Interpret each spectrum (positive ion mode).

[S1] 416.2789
85.0285 100 (C4H5O2+)
119.0856 46 (C9H11+)
416.2795 38 (C25H38NO4+ precursor)
76.0395 24 (C2H6NO2+)
81.0700 11 (C6H9+)
67.0545 9 (C5H7+)
105.0695 9 (C8H9+)
121.1008 8 (C9H13+)
129.0695 7 (C10H9+)
344.2073 5
121.8677 5
131.0855 5 (C10H11+)
59.0407 4
Result: Tentative composition C25H38NO4+. (p = 0.88). tR 315 s.

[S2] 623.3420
255.2103 100 (C19H27+)
273.2205 30 (C19H29O+)
147.1168 16 (C11H15+)
449.2532 11 (C25H37O7+ loss of C8H14O4)
256.2148 10
173.1322 9 (C13H17+)
145.1013 9 (C11H13+)
161.1323 8 (C12H17+)
159.1170 8 (C12H15+)
411.2893 6 (C27H39O3+)
99.0437 5 (C5H7O2+)
133.1013 4
105.0696 4
429.3035 4
81.0699 2
141.0181 2
131.0850 2
113.0229 2
121.1012 2
171.1167 2
199.1488 2
119.0857 2
Result: Ion C33H51O11+, likely [M+H]+ of C33H50O11; structure open. (p = 0.95). tR 325 s.
Chance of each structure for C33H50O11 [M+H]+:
- CC1C2C(CC3C4CCC5CC(OC6OC(C(=O)O)C(O)C(O)C6O)CCC5(C)C4CCC32C)OC12CCC(C(=O)O)CO2 (in silico), p=14%
- not listed, p=86%

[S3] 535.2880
359.2563 100 (C21H36NaO3+ loss of C6H8O6)
535.2864 37 (C27H44NaO9+ precursor)
360.2602 13
359.2161 7
114.0663 5
199.0215 5 (C6H8NaO6+)
81.0700 4 (C6H9+)
183.0468 4
324.2892 4
360.2188 4
109.1010 4
163.0000 3
532.1365 3
497.1377 3
80.0278 3
121.1014 3
133.1010 3
217.0314 3
83.0853 2
93.0698 2
Result: Ion C27H44NaO9+, likely [M+Na]+ of C27H44O9; structure open. (p = 0.96). tR 271 s.

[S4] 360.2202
85.0285 100 (C4H5O2+)
360.2208 49 (C18H34NO4S+ precursor)
130.0863 29 (C6H12NO2+)
60.0812 15 (C3H10N+)
109.1012 13 (C8H13+)
253.1435 10 (C14H21O4+ loss of C4H13NS)
81.0700 8 (C6H9+)
298.2007 7 (C16H28NO4+ loss of C2H6S)
133.1010 6 (C10H13+)
151.1119 6 (C10H15O+)
123.1164 5 (C9H15+)
144.1019 5 (C7H14NO2+)
84.0809 4 (C5H10N+)
148.0970 4
67.0545 4
107.0854 3
95.0855 3
69.0702 3
93.0699 3
137.1325 2
157.1044 1
82.0733 1
Result: Tentative composition C18H34NO4S+. (p = 0.81). tR 271 s.

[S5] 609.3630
255.2105 100 (C19H27+)
273.2204 23 (C19H29O+)
449.2530 15 (C25H37O7+ loss of C8H16O3)
147.1165 14 (C11H15+)
161.1320 9 (C12H17+)
159.1169 9 (C12H15+)
145.1008 8 (C11H13+)
256.2137 8
173.1323 6 (C13H17+)
194.1176 6
397.3091 6 (C27H41O2+)
113.0598 4
85.0647 3
119.0858 2
415.3222 2
107.0855 2
141.0183 2
433.3276 2
354.3722 2
429.4129 2
121.1012 2
69.0697 2
Result: Ion C33H53O10+, likely [M+H]+ of C33H52O10; structure open. (p = 0.98). tR 329 s.

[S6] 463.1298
299.0606 100 (C16H13NO3S+•)
223.0636 72
225.0426 64
167.0558 32
91.0574 28 (C4H11S+)
300.0602 13
355.0693 12 (C19H10F3N2O2+ loss of C4H12OS)
281.0510 11 (C16H7F2N2O+ loss of C7H15FO2S)
227.0231 11
283.0288 5
359.0269 5
285.0083 5
73.0470 4
149.0446 3
197.0431 3
98.8963 3
309.9554 3
150.0364 3
224.0639 3
236.2945 3
190.8543 3
372.1093 3
Result: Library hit: CC1CN(c2ccc(OC(F)(F)F)cc2)CC(C)N1S(=O)(=O)c1cccc2c1CC(C(=O)O)C2; C23H25F3N2O5S; [M+H-2H2O]+. Isomers are not excluded. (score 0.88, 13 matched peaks). tR 443 s.

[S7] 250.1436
208.1331 100 (C12H18NO2+ loss of C2H2O)
209.1173 39 (C12H17O3+ loss of C2H3N)
166.9961 29
81.0701 27 (C6H9+ loss of C8H11NO3)
191.1070 14 (C12H15O2+ loss of C2H5NO)
67.0546 14 (C5H7+ loss of C9H13NO3)
95.0856 13 (C7H11+ loss of C7H9NO3)
107.0857 13 (C8H11+ loss of C6H9NO3)
91.0540 12 (C7H7+ loss of C7H13NO3)
121.1012 11 (C9H13+ loss of C5H7NO3)
250.1459 11 (C14H20NO3+ precursor)
80.9480 10
93.0699 10 (C7H9+ loss of C7H11NO3)
135.1165 9 (C10H15+ loss of C4H5NO3)
131.0858 8 (C10H11+ loss of C4H9NO3)
149.0971 8
97.0651 8 (C6H9O+ loss of C8H11NO2)
55.0548 7 (C4H7+ loss of C10H13NO3)
61.0400 7
186.0213 7
153.0546 7 (C8H9O3+ loss of C6H11N)
129.0547 7 (C6H9O3+ loss of C8H11N)
Result: Composition C14H20NO3+; not identified further. (p = 0.99). tR 286 s.

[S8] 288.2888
288.2890 100 (C17H38NO2+ precursor)
184.2060 14 (C12H26N+ loss of C5H12O2)
88.0757 11 (C4H10NO+)
203.0702 5
229.1440 5
57.0703 4 (C4H9+)
81.0701 4 (C6H9+)
106.0862 3 (C4H12NO2+ loss of C13H26)
185.2108 3
202.0521 3
181.8221 3
69.0703 3 (C5H9+)
270.2815 3
102.0914 3 (C5H12NO+ loss of C12H26O)
85.0282 3
75.9330 3
233.8577 3
66.9119 3
Result: Composition C17H38NO2+; not identified further. (p = 0.94). tR 317 s.
Chance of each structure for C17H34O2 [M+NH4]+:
- FA 17:0, CCCCCCCCCCCCCCCCC(=O)O, p=29%
- Methyl hexadecanoate, CCCCCCCCCCCCCCCC(=O)OC, p=19%
- not listed, p=52%

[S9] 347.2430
85.0286 100 (C4H5O2+)
293.2107 48 (C18H29O3+ loss of 3 H2O)
275.2002 38 (C18H27O2+ loss of H8O4)
81.0700 34 (C6H9+)
95.0857 28 (C7H11+)
135.1166 20 (C10H15+)
121.1010 12 (C9H13+)
109.1013 11 (C8H13+)
123.1167 11 (C9H15+)
145.1017 10 (C11H13+)
131.0851 10 (C10H11+)
107.0855 10 (C8H11+)
133.1011 9 (C10H13+)
105.0698 8 (C8H9+)
67.0545 7 (C5H7+)
329.2128 7
149.1328 7 (C11H17+ loss of C7H18O6)
240.1226 6
159.8874 6
60.0813 6
153.0912 6 (C9H13O2+ loss of C9H22O4)
119.1429 6
Result: Ion C18H35O6+, likely [M+H]+ of C18H34O6; structure open. (p = 0.95). tR 259 s.

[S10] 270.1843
214.1589 100 (C15H20N+ loss of C3H4O)
57.0339 33 (C3H5O+)
270.1848 24 (C18H24NO+ precursor)
212.1437 12 (C15H18N+ loss of C3H6O)
228.2325 12
215.1627 12
172.1122 4 (C12H14N+ loss of C6H10O)
211.1086 4
80.9478 3
130.0494 3
86.0966 3
Result: Ion C18H24NO+, likely [M+H]+ of C18H23NO; structure open. (p = 0.96). tR 406 s.

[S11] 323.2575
95.0856 100 (C7H11+)
81.0700 81 (C6H9+)
69.0702 79 (C5H9+)
83.0857 66 (C6H11+)
109.1013 66 (C8H13+)
123.1168 51 (C9H15+)
107.0854 46 (C8H11+)
57.0703 38 (C4H9+)
121.1012 37 (C9H13+)
137.0961 34 (C9H13O+ loss of C11H22O2)
147.1166 32 (C11H15+ loss of C9H20O3)
97.1013 32 (C7H13+)
125.0598 31 (C7H9O2+ loss of C13H26O)
111.0441 29
133.1011 29 (C10H13+ loss of C10H22O3)
149.1327 29 (C11H17+ loss of C9H18O3)
137.1325 28 (C10H17+ loss of C10H18O3)
119.0856 28 (C9H11+)
93.0698 27 (C7H9+)
135.1166 26 (C10H15+ loss of C10H20O3)
161.0961 26 (C11H13O+ loss of C9H22O2)
305.2460 25
Result: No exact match. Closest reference: FA 18:1;O methyl ester ([M+H-H2O]+ 295.2632), shifted by +27.9949 (+CO). That gives C20H35O3+. The scaffold is a hypothesis. tR 269 s.

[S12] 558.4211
59.0496 100 (C3H7O+)
117.0911 33 (C6H13O2+)
175.1330 13 (C9H19O3+)
85.0285 12 (C4H5O2+)
61.0401 10
109.1009 4 (C8H13+)
57.0340 4
115.0754 4
285.2581 3
108.9467 2
61.9172 2
Result: PPG (9), CC(O)COC(C)COC(C)COC(C)COC(C)COC(C)COC(C)COC(C)COC(C)CO; C27H56O10, [M+NH4]+. No standard was run. Class: Organooxygen compounds. (p = 0.96). tR 292 s.
Chance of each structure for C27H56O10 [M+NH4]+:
- PPG (9), CC(O)COC(C)COC(C)COC(C)COC(C)COC(C)COC(C)COC(C)COC(C)CO, p=96%
- not listed, p=4%

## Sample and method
Organism or sample type: Homo sapiens
Instrument: Q Exactive
Method: C18 RP-UHPLC, positive mode, Q Exactive
Material: urine
Clinical group: type 1 diabetes, overweight
Data set: IIN - Seed Urine Data
MassIVE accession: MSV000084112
